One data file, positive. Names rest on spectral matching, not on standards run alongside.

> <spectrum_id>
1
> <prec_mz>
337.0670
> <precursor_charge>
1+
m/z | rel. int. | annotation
219.0590 | 1000 | C11H11N2OS+
178.0322 | 510 | C9H8NOS+
190.0325 | 466 | 
160.0428 | 404 | C6H10NO2S+
337.0677 | 183 | C15H17N2O3S2+ precursor
116.0707 | 182 | C5H10NO2+
222.0042 | 149 | C10H8NOS2+
220.0621 | 134 | 
100.0215 | 119 | C4H6NS+
186.0586 | 90 | C8H12NO2S+
191.0356 | 63 | 
236.0201 | 60 | C11H10NOS2+
179.0351 | 54 | 
221.0547 | 41 | 
120.0442 | 36 | 
277.0469 | 34 | 
161.0459 | 33 | 
263.0821 | 31 | 
$$$$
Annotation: Ion C15H17N2O3S2+, likely [M+H]+ of C15H16N2O3S2; structure open. Estimated probability 1.00. It comes off at 1353 s.

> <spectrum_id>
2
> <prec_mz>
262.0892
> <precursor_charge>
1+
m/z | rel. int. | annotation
190.0323 | 1000 | 
262.0898 | 717 | C14H16NO2S+ precursor
260.1649 | 409 | 
244.0795 | 205 | C14H14NOS+ loss of H2O
191.0373 | 166 | 
232.0794 | 85 | C13H14NOS+ loss of CH2O
125.0419 | 44 | C7H9S+
120.0444 | 43 | C7H6NO+
192.0283 | 40 | 
192.0466 | 31 | 
245.0828 | 31 | 
70.9948 | 30 | 
91.0541 | 29 | 
137.0060 | 28 | 
175.0636 | 27 | 
204.0477 | 18 | 
210.0917 | 13 | 
233.0826 | 12 | 
$$$$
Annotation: Ion C14H16NO2S+, likely [M+H]+ of C14H15NO2S; structure open. Estimated probability 0.90. It comes off at 1374 s.

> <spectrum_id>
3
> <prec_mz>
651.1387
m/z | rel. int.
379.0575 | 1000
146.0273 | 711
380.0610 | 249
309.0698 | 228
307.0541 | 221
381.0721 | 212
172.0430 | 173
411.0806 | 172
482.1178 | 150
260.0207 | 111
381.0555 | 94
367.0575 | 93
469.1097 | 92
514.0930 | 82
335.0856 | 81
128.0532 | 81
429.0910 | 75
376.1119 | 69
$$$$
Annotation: No confident match or formula. It comes off at 1344 s.

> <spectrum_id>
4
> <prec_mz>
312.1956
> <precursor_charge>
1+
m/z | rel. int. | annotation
312.1964 | 1000 | C20H26NO2+ precursor
184.0757 | 300 | C12H10NO+
188.0707 | 233 | C11H10NO2+
196.0759 | 148 | C13H10NO+
224.1076 | 125 | C15H14NO+ loss of C5H12O
210.0907 | 87 | C14H12NO+
238.1238 | 85 | C16H16NO+ loss of C4H10O
198.0913 | 80 | C13H12NO+
185.0818 | 72 | 
178.0320 | 57 | 
120.0448 | 46 | C7H6NO+
183.0684 | 45 | C12H9NO+•
186.0897 | 45 | 
199.0994 | 43 | C13H13NO+•
186.0546 | 39 | C11H8NO2+
230.0271 | 39 | 
172.0755 | 37 | C11H10NO+
190.0316 | 37 | 
$$$$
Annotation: Formula C20H25NO2 ([M+H]+), rings plus double bonds: 9. No structure assigned. It comes off at 1331 s.

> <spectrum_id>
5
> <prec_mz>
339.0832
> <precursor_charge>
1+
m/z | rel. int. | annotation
190.0323 | 1000 | 
186.0586 | 965 | C8H12NO2S+
160.0428 | 476 | C6H10NO2S+
191.0358 | 140 | 
263.0818 | 130 | 
219.0585 | 119 | 
187.0619 | 97 | 
339.0833 | 96 | C15H19N2O3S2+ precursor
180.0479 | 82 | C9H10NOS+
178.0323 | 68 | 
222.0047 | 50 | C10H8NOS2+
192.0291 | 48 | 
220.0656 | 44 | 
188.0547 | 42 | 
158.0636 | 39 | C7H12NOS+
161.0468 | 33 | 
120.0446 | 31 | C7H6NO+
126.0374 | 27 | C6H8NS+
$$$$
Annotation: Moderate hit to Pyochelin Methyl Ester, N1(C)C(C(=O)OC)CSC1C1CSC(c2ccccc2O)=N1; C15H18N2O3S2 as [M+H]+. The formula is firmer than the structure. It comes off at 1343 s.

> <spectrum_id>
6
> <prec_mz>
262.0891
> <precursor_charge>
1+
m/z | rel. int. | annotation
190.0324 | 1000 | 
262.0901 | 749 | C14H16NO2S+ precursor
260.1650 | 262 | 
244.0796 | 221 | C14H14NOS+ loss of H2O
191.0378 | 179 | 
232.0794 | 79 | C13H14NOS+ loss of CH2O
125.0422 | 55 | C7H9S+
120.0447 | 44 | C7H6NO+
192.0285 | 40 | 
192.0471 | 38 | 
245.0824 | 34 | 
137.0059 | 33 | 
70.9949 | 32 | 
91.0543 | 31 | 
204.0479 | 23 | 
175.0632 | 21 | 
108.0809 | 13 | 
242.0640 | 12 | 
$$$$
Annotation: Ion C14H16NO2S+, likely [M+H]+ of C14H15NO2S; structure open. Estimated probability 0.90. It comes off at 1377 s.

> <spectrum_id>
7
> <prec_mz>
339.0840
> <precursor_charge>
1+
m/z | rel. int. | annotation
190.0325 | 1000 | 
186.0587 | 899 | C8H12NO2S+
160.0429 | 340 | C6H10NO2S+
263.0817 | 286 | 
191.0360 | 130 | 
187.0616 | 95 | 
339.0842 | 80 | C15H19N2O3S2+ precursor
180.0478 | 71 | C9H10NOS+
192.0288 | 58 | 
264.0856 | 45 | 
178.0326 | 43 | 
219.0590 | 42 | 
222.0047 | 42 | C10H8NOS2+
220.0659 | 37 | 
188.0549 | 36 | 
120.0442 | 32 | C7H6NO+
158.0633 | 29 | C7H12NOS+
161.0465 | 28 | 
$$$$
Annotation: Level 3: C15H18N2O3S2 | [M+H]+ | Pyochelin Methyl Ester or isomer | COC(=O)C1CSC(C2CSC(c3ccccc3O)=N2)N1C. (Organic acids and derivatives / Carboxylic acids and derivatives). It comes off at 1342 s.

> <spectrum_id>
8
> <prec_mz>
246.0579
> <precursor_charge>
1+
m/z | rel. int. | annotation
246.0587 | 1000 | C13H12NO2S+ precursor
137.0057 | 495 | C7H5OS+
99.0264 | 492 | C5H7S+
228.0481 | 444 | C13H10NOS+ loss of H2O
218.0638 | 324 | C12H12NOS+ loss of CO
226.1232 | 257 | 
198.0915 | 120 | C13H12NO+ loss of OS
197.0840 | 106 | C13H11NO+•
198.1281 | 87 | 
244.1339 | 84 | 
227.1266 | 82 | 
120.0444 | 82 | C7H6NO+
127.0214 | 74 | C6H7OS+
196.0766 | 71 | C13H10NO+ loss of H2OS
65.0383 | 68 | C5H5+
190.0323 | 64 | 
211.0993 | 63 | 
229.0513 | 61 | 
$$$$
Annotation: Ion C13H12NO2S+, likely [M+H]+ of C13H11NO2S; structure open. Estimated probability 0.91. It comes off at 1304 s.

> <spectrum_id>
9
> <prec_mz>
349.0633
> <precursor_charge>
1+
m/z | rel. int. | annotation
349.0645 | 1000 | C19H13N2O3S+ precursor
230.0276 | 196 | C12H8NO2S+
198.0556 | 75 | C12H8NO2+
231.0351 | 59 | C12H9NO2S+•
120.0445 | 59 | C7H6NO+
307.0540 | 44 | C17H11N2O2S+ loss of C2H2O
186.0557 | 42 | C11H8NO2+
321.0688 | 37 | C18H13N2O2S+ loss of CO
190.0320 | 26 | 
222.0221 | 24 | C10H8NO3S+
178.0318 | 23 | C9H8NOS+
331.0532 | 21 | C19H11N2O2S+ loss of H2O
255.0239 | 20 | 
204.0123 | 17 | C10H6NO2S+
322.0757 | 15 | 
202.0321 | 15 | C11H8NOS+
229.0439 | 15 | C12H9N2OS+
293.0740 | 15 | C17H13N2OS+ loss of C2O2
$$$$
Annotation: Ion C19H13N2O3S+, likely [M+H]+ of C19H12N2O3S; structure open. Estimated probability 0.94. It comes off at 1371 s.

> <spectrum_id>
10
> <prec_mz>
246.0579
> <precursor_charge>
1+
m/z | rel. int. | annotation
246.0587 | 1000 | C13H12NO2S+ precursor
137.0057 | 448 | C7H5OS+
99.0264 | 448 | C5H7S+
228.0483 | 438 | C13H10NOS+ loss of H2O
218.0640 | 297 | C12H12NOS+ loss of CO
226.1229 | 209 | 
198.0913 | 93 | C13H12NO+ loss of OS
197.0838 | 79 | C13H11NO+•
229.0518 | 76 | 
65.0385 | 73 | C5H5+
120.0445 | 71 | C7H6NO+
196.0759 | 57 | C13H10NO+ loss of H2OS
244.1337 | 55 | 
83.0494 | 54 | C5H7O+
110.0600 | 52 | C6H8NO+
227.1264 | 52 | 
219.0665 | 50 | 
198.1281 | 50 | 
$$$$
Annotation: Ion C13H12NO2S+, likely [M+H]+ of C13H11NO2S; structure open. Estimated probability 0.91. It comes off at 1306 s.

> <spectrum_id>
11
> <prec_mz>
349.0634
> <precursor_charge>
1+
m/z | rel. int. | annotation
349.0645 | 1000 | C19H13N2O3S+ precursor
230.0273 | 171 | C12H8NO2S+
231.0344 | 68 | C12H9NO2S+•
198.0554 | 66 | C12H8NO2+
307.0536 | 57 | C17H11N2O2S+ loss of C2H2O
120.0445 | 56 | C7H6NO+
186.0551 | 42 | C11H8NO2+
321.0695 | 41 | C18H13N2O2S+ loss of CO
190.0320 | 29 | 
178.0327 | 27 | C9H8NOS+
331.0542 | 24 | C19H11N2O2S+ loss of H2O
322.0766 | 20 | 
202.0318 | 20 | C11H8NOS+
229.0425 | 15 | C12H9N2OS+
222.0224 | 15 | C10H8NO3S+
255.0220 | 12 | C13H7N2O2S+ loss of C6H6O
199.0586 | 12 | 
146.0252 | 11 | 
$$$$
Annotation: Ion C19H13N2O3S+, likely [M+H]+ of C19H12N2O3S; structure open. Estimated probability 0.95. It comes off at 1372 s.

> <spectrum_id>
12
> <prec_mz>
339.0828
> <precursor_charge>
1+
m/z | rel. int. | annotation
190.0324 | 1000 | 
186.0587 | 973 | C8H12NO2S+
160.0429 | 430 | C6H10NO2S+
191.0355 | 124 | 
339.0835 | 122 | C15H19N2O3S2+ precursor
187.0618 | 99 | 
219.0590 | 86 | 
180.0482 | 85 | C9H10NOS+
120.0445 | 56 | C7H6NO+
192.0289 | 44 | 
222.0047 | 43 | C10H8NOS2+
178.0325 | 38 | 
188.0547 | 37 | 
220.0663 | 36 | 
158.0639 | 33 | C7H12NOS+
161.0459 | 33 | 
220.0457 | 25 | 
203.0274 | 21 | 
$$$$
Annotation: Tentative: Pyochelin Methyl Ester (C15H18N2O3S2, [M+H]+), COC(=O)C1CSC(C2CSC(c3ccccc3O)=N2)N1C, or a close isomer. (Organic acids and derivatives / Carboxylic acids and derivatives). It comes off at 1360 s.

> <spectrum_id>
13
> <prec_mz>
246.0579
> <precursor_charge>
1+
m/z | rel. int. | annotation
246.0587 | 1000 | C13H12NO2S+ precursor
99.0264 | 503 | C5H7S+
137.0057 | 490 | C7H5OS+
228.0481 | 428 | C13H10NOS+ loss of H2O
218.0639 | 274 | C12H12NOS+ loss of CO
226.1233 | 145 | 
65.0386 | 82 | C5H5+
229.0517 | 82 | 
120.0446 | 72 | C7H6NO+
83.0492 | 61 | C5H7O+
197.0831 | 52 | C13H11NO+•
127.0212 | 51 | C6H7OS+
198.0915 | 48 | C13H12NO+ loss of OS
219.0665 | 43 | 
110.0602 | 42 | C6H8NO+
138.0096 | 41 | 
244.1335 | 39 | 
227.1262 | 38 | 
$$$$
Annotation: The ion is C13H12NO2S+. Estimated probability 1.00. It comes off at 1309 s.

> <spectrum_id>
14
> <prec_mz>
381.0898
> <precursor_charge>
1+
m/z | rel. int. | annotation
244.0431 | 1000 | C13H10NO2S+
152.0167 | 781 | C7H6NOS+
363.0803 | 515 | C20H15N2O3S+ loss of H2O
301.0977 | 448 | C19H13N2O2+ loss of CH4O2S
120.0447 | 286 | C7H6NO+
216.0482 | 277 | C12H10NOS+
381.0908 | 244 | C20H17N2O4S+ precursor
335.0855 | 236 | C19H15N2O2S+ loss of CH2O2
353.0959 | 214 | C19H17N2O3S+ loss of CO
211.0629 | 204 | C13H9NO2+•
245.0465 | 154 | 
262.0540 | 146 | C13H12NO3S+
182.0603 | 138 | C12H8NO+
210.0554 | 137 | C13H8NO2+
302.1023 | 129 | 
364.0831 | 126 | 
183.0677 | 78 | 
346.0541 | 78 | C20H12NO3S+ loss of H2O + NH3
$$$$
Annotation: Ion C20H17N2O4S+, likely [M+H]+ of C20H16N2O4S; structure open. Estimated probability 0.85. It comes off at 1357 s.

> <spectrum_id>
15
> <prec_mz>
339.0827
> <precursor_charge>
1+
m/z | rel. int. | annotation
186.0585 | 1000 | C8H12NO2S+
190.0323 | 932 | 
160.0428 | 521 | C6H10NO2S+
191.0356 | 120 | 
339.0835 | 116 | C15H19N2O3S2+ precursor
187.0616 | 102 | 
180.0480 | 84 | C9H10NOS+
188.0546 | 45 | 
158.0635 | 43 | C7H12NOS+
161.0460 | 42 | 
192.0283 | 41 | 
222.0048 | 34 | C10H8NOS2+
120.0445 | 31 | C7H6NO+
220.0669 | 26 | 
126.0376 | 23 | C6H8NS+
220.0462 | 21 | 
162.0391 | 21 | 
70.9950 | 18 | C3H3S+
$$$$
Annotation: Tentative: Pyochelin Methyl Ester (C15H18N2O3S2, [M+H]+), COC(=O)C1CSC(C2CSC(c3ccccc3O)=N2)N1C, or a close isomer. Belongs to Organic acids and derivatives > Carboxylic acids and derivatives. It comes off at 1364 s.

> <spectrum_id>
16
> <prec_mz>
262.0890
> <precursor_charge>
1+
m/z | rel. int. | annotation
190.0323 | 1000 | 
262.0900 | 708 | C14H16NO2S+ precursor
260.1649 | 313 | 
244.0796 | 196 | C14H14NOS+ loss of H2O
191.0377 | 166 | 
232.0793 | 73 | C13H14NOS+ loss of CH2O
125.0422 | 48 | C7H9S+
120.0446 | 40 | 
192.0470 | 37 | 
192.0283 | 33 | 
137.0054 | 29 | 
245.0825 | 29 | 
91.0544 | 26 | 
70.9948 | 25 | 
204.0483 | 19 | 
175.0630 | 16 | 
210.0917 | 15 | 
233.0829 | 11 | 
$$$$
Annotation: Ion C14H16NO2S+, likely [M+H]+ of C14H15NO2S; structure open. Estimated probability 0.90. It comes off at 1376 s.

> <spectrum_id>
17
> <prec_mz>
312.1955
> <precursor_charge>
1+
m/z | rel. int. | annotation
312.1962 | 1000 | C20H26NO2+ precursor
184.0760 | 220 | C12H10NO+
188.0710 | 184 | C11H10NO2+
224.1074 | 123 | C15H14NO+ loss of C5H12O
196.0764 | 111 | C13H10NO+
185.0822 | 95 | 
198.0921 | 87 | C13H12NO+
238.1230 | 80 | C16H16NO+ loss of C4H10O
210.0922 | 68 | C14H12NO+
190.0322 | 65 | 
186.0912 | 51 | C12H12NO+
199.0981 | 40 | 
178.0332 | 37 | 
183.0681 | 36 | C12H9NO+•
120.0444 | 35 | C7H6NO+
186.0547 | 35 | C11H8NO2+
298.0896 | 35 | 
69.0700 | 31 | C5H9+
$$$$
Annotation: C20H26NO2+ fits the precursor and fragments; [M+H]+ of C20H25NO2. Structure not assigned. It comes off at 1332 s.

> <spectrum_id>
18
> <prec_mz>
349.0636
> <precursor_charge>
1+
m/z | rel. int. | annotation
349.0647 | 1000 | C19H13N2O3S+ precursor
230.0272 | 160 | C12H8NO2S+
231.0340 | 51 | 
198.0552 | 47 | C12H8NO2+
307.0550 | 45 | C17H11N2O2S+ loss of C2H2O
120.0445 | 39 | C7H6NO+
321.0697 | 39 | C18H13N2O2S+ loss of CO
186.0554 | 30 | C11H8NO2+
190.0319 | 27 | 
331.0534 | 21 | C19H11N2O2S+ loss of H2O
322.0765 | 15 | 
222.0222 | 14 | C10H8NO3S+
178.0322 | 14 | C9H8NOS+
202.0320 | 13 | C11H8NOS+
232.0230 | 12 | 
213.0671 | 10 | 
308.0554 | 10 | 
146.0243 | 10 | 
$$$$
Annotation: Ion C19H13N2O3S+, likely [M+H]+ of C19H12N2O3S; structure open. Estimated probability 0.97. It comes off at 1374 s.

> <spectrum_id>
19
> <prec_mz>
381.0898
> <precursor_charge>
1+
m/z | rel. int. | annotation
244.0429 | 1000 | C13H10NO2S+
152.0166 | 724 | C7H6NOS+
363.0801 | 514 | C20H15N2O3S+ loss of H2O
301.0974 | 427 | C19H13N2O2+ loss of CH4O2S
120.0446 | 278 | C7H6NO+
216.0479 | 277 | C12H10NOS+
381.0908 | 252 | C20H17N2O4S+ precursor
335.0850 | 241 | C19H15N2O2S+ loss of CH2O2
353.0956 | 210 | C19H17N2O3S+ loss of CO
211.0630 | 199 | C13H9NO2+•
245.0464 | 145 | 
262.0536 | 143 | C13H12NO3S+
182.0606 | 135 | C12H8NO+
210.0554 | 124 | C13H8NO2+
302.1022 | 114 | 
364.0834 | 113 | 
184.0756 | 95 | C12H10NO+
183.0677 | 74 | 
$$$$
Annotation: Ion C20H17N2O4S+, likely [M+H]+ of C20H16N2O4S; structure open. Estimated probability 0.85. It comes off at 1354 s.

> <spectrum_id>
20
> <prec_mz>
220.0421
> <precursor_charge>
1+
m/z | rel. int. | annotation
202.0327 | 1000 | C11H8NOS+ loss of H2O
220.0426 | 523 | C11H10NO2S+ precursor
169.0531 | 233 | C11H7NO+•
174.0549 | 182 | C10H8NO2+ loss of CH2S
156.0441 | 142 | C10H6NO+ loss of CH4OS
203.0359 | 136 | 
187.0627 | 102 | C11H9NO2+•
120.0448 | 55 | C7H6NO+ loss of C4H4OS
178.0323 | 53 | C9H8NOS+ loss of C2H2O
84.0094 | 51 | 
192.0489 | 46 | C10H10NOS+ loss of CO
84.9596 | 43 | 
204.0281 | 41 | 
174.0372 | 37 | 
175.0585 | 33 | 
170.0564 | 26 | 
200.0159 | 25 | 
102.0207 | 22 | 
$$$$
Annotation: The ion is C11H10NO2S+. Estimated probability 0.98. It comes off at 1300 s.

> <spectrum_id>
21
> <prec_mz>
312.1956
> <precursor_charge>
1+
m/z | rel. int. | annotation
184.0757 | 1000 | C12H10NO+
312.1957 | 607 | C20H26NO2+ precursor
185.0831 | 521 | C12H11NO+•
196.0752 | 178 | C13H10NO+
198.0913 | 169 | C13H12NO+
186.0888 | 93 | 
188.0705 | 88 | C11H10NO2+
183.0678 | 81 | 
178.0320 | 79 | 
190.0325 | 67 | 
199.0984 | 56 | 
172.0754 | 54 | C11H10NO+
230.0273 | 51 | 
210.0916 | 46 | C14H12NO+
224.1068 | 44 | C15H14NO+ loss of C5H12O
159.0677 | 40 | 
174.0551 | 36 | 
200.0702 | 36 | 
$$$$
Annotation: Level 4: C20H25NO2 | [M+H]+. It comes off at 1338 s.

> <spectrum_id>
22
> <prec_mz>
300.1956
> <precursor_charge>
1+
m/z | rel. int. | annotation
300.1966 | 1000 | C19H26NO2+ precursor
198.0913 | 129 | C13H12NO+
184.0764 | 51 | C12H10NO+
240.1389 | 45 | C16H18NO+ loss of C3H8O
185.0833 | 38 | C12H11NO+•
212.1083 | 34 | 
226.1238 | 33 | C15H16NO+ loss of C4H10O
199.0975 | 27 | 
186.0904 | 24 | 
159.0682 | 24 | C10H9NO+•
183.0682 | 19 | C12H9NO+•
178.0332 | 19 | 
268.1702 | 18 | C18H22NO+ loss of CH4O
202.0866 | 18 | C12H12NO2+ loss of C7H14
174.0549 | 18 | C10H8NO2+
186.0552 | 17 | C11H8NO2+
282.1862 | 16 | C19H24NO+ loss of H2O
162.0551 | 15 | C9H8NO2+
$$$$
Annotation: Ion C19H26NO2+; neutral C19H25NO2, RDBE 8; structure open. It comes off at 1335 s.

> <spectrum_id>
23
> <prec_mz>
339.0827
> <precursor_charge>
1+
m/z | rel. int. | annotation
186.0586 | 1000 | C8H12NO2S+
190.0323 | 948 | 
160.0429 | 515 | C6H10NO2S+
191.0356 | 121 | 
339.0833 | 109 | C15H19N2O3S2+ precursor
187.0617 | 101 | 
180.0479 | 79 | C9H10NOS+
188.0547 | 46 | 
192.0287 | 41 | 
158.0634 | 41 | C7H12NOS+
222.0043 | 37 | C10H8NOS2+
161.0458 | 36 | 
120.0446 | 35 | C7H6NO+
220.0664 | 27 | 
126.0374 | 26 | C6H8NS+
162.0392 | 25 | 
220.0465 | 25 | 
203.0280 | 21 | 
$$$$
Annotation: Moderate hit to Pyochelin Methyl Ester, COC(=O)C1CSC(C2CSC(c3ccccc3O)=N2)N1C; C15H18N2O3S2 as [M+H]+. The formula is firmer than the structure. Class: Carboxylic acids and derivatives. It comes off at 1366 s.

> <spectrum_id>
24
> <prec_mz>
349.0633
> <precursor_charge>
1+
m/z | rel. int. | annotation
349.0643 | 1000 | C19H13N2O3S+ precursor
230.0270 | 216 | C12H8NO2S+
231.0331 | 111 | 
198.0552 | 93 | C12H8NO2+
120.0444 | 58 | C7H6NO+
307.0546 | 53 | C17H11N2O2S+ loss of C2H2O
178.0320 | 46 | C9H8NOS+
222.0228 | 44 | C10H8NO3S+
255.0235 | 43 | C13H7N2O2S+ loss of C6H6O
321.0696 | 37 | C18H13N2O2S+ loss of CO
186.0553 | 36 | C11H8NO2+
190.0329 | 36 | 
320.0851 | 28 | 
229.0436 | 27 | C12H9N2OS+
331.0544 | 27 | C19H11N2O2S+ loss of H2O
202.0314 | 23 | C11H8NOS+
293.0749 | 20 | C17H13N2OS+ loss of C2O2
322.0773 | 20 | 
$$$$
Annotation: Ion C19H13N2O3S+, likely [M+H]+ of C19H12N2O3S; structure open. Estimated probability 0.92. It comes off at 1369 s.

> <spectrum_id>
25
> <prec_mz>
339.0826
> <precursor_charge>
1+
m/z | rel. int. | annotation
186.0585 | 1000 | C8H12NO2S+
190.0323 | 946 | 
160.0428 | 502 | C6H10NO2S+
191.0356 | 122 | 
339.0836 | 121 | C15H19N2O3S2+ precursor
187.0616 | 101 | 
180.0481 | 80 | C9H10NOS+
188.0546 | 47 | 
192.0282 | 43 | 
158.0635 | 41 | C7H12NOS+
161.0460 | 39 | 
222.0045 | 37 | C10H8NOS2+
120.0447 | 33 | C7H6NO+
220.0669 | 30 | 
126.0375 | 25 | C6H8NS+
162.0388 | 22 | 
220.0464 | 21 | 
70.9950 | 19 | C3H3S+
$$$$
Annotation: Tentative: Pyochelin Methyl Ester (C15H18N2O3S2, [M+H]+), COC(=O)C1CSC(C2CSC(c3ccccc3O)=N2)N1C, or a close isomer. (Organic acids and derivatives > Carboxylic acids and derivatives). It comes off at 1363 s.

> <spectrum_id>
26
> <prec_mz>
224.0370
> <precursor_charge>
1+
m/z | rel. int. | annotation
120.0446 | 1000 | C7H6NO+
178.0318 | 806 | C9H8NOS+ loss of CH2O2
224.0381 | 286 | 
84.9599 | 182 | 
86.9902 | 156 | C3H3OS+
179.0359 | 107 | 
97.9688 | 98 | 
58.9947 | 91 | C2H3S+
206.0276 | 80 | 
190.0321 | 73 | 
121.0476 | 70 | 
101.9496 | 65 | 
180.0271 | 58 | 
208.0418 | 53 | 
105.0011 | 42 | C3H5O2S+
56.9652 | 39 | 
69.0697 | 36 | 
79.0551 | 36 | 
$$$$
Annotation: [M+H]+ of C10H9NO3S. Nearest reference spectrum Dihydroaeruginoic acid, O=C(O)C1CSC(c2ccccc2O)=N1; the fit is partial, so an isomer is as likely. It comes off at 1305 s.

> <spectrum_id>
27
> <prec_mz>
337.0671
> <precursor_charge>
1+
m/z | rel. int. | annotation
190.0324 | 1000 | 
186.0585 | 693 | C8H12NO2S+
219.0590 | 533 | C11H11N2OS+
160.0428 | 493 | C6H10NO2S+
178.0323 | 323 | C9H8NOS+
191.0361 | 121 | 
116.0708 | 102 | C5H10NO2+
222.0042 | 100 | C10H8NOS2+
220.0632 | 82 | 
337.0677 | 77 | C15H17N2O3S2+ precursor
100.0217 | 70 | C4H6NS+
180.0478 | 63 | C9H10NOS+
187.0622 | 60 | 
263.0817 | 47 | 
161.0454 | 39 | 
120.0445 | 38 | 
179.0363 | 38 | 
236.0202 | 36 | 
$$$$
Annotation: Ion C15H17N2O3S2+, likely [M+H]+ of C15H16N2O3S2; structure open. Estimated probability 1.00. It comes off at 1346 s.

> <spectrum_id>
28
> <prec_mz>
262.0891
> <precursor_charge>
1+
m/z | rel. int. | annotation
190.0323 | 1000 | 
262.0900 | 721 | C14H16NO2S+ precursor
260.1649 | 562 | 
244.0793 | 212 | C14H14NOS+ loss of H2O
191.0373 | 159 | 
232.0794 | 74 | C13H14NOS+ loss of CH2O
125.0419 | 50 | C7H9S+
120.0444 | 43 | C7H6NO+
175.0630 | 34 | 
192.0475 | 33 | 
192.0283 | 30 | 
245.0823 | 28 | 
91.0545 | 27 | 
70.9948 | 25 | 
204.0479 | 24 | 
137.0057 | 23 | 
178.0319 | 17 | 
220.0429 | 14 | 
$$$$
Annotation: Ion C14H16NO2S+, likely [M+H]+ of C14H15NO2S; structure open. Estimated probability 0.90. It comes off at 1373 s.

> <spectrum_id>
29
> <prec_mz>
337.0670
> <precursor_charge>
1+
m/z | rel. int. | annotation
190.0324 | 1000 | 
219.0590 | 845 | C11H11N2OS+
160.0428 | 634 | C6H10NO2S+
186.0586 | 589 | C8H12NO2S+
178.0323 | 504 | C9H8NOS+
116.0708 | 170 | C5H10NO2+
222.0044 | 157 | C10H8NOS2+
337.0675 | 136 | C15H17N2O3S2+ precursor
220.0628 | 117 | 
191.0361 | 117 | 
100.0216 | 108 | C4H6NS+
180.0480 | 66 | C9H10NOS+
179.0352 | 63 | 
236.0203 | 53 | C11H10NOS2+
263.0817 | 53 | 
187.0616 | 47 | 
161.0461 | 44 | 
224.0203 | 38 | 
$$$$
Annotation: Ion C15H17N2O3S2+, likely [M+H]+ of C15H16N2O3S2; structure open. Estimated probability 1.00. It comes off at 1347 s.

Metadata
Source: Pseudomonas aeruginosa
Mass spectrometer: maXis
Preparation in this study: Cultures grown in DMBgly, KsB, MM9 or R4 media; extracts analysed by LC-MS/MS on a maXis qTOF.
Medium: DMBgly
Strain: TUEPA
Title: Dataset Creation from GNPS Molcular Networking - Pseudomonas, streptomycetes, and Nocardia spp.
Tags: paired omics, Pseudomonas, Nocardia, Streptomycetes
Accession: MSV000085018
